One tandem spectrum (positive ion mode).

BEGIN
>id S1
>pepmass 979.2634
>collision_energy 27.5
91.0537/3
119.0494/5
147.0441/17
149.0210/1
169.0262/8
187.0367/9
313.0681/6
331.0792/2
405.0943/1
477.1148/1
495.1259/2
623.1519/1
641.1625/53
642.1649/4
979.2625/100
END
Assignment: Unassigned.

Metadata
Study organism: Persicaria chinensis
Acquired on: Q Exactive
Title: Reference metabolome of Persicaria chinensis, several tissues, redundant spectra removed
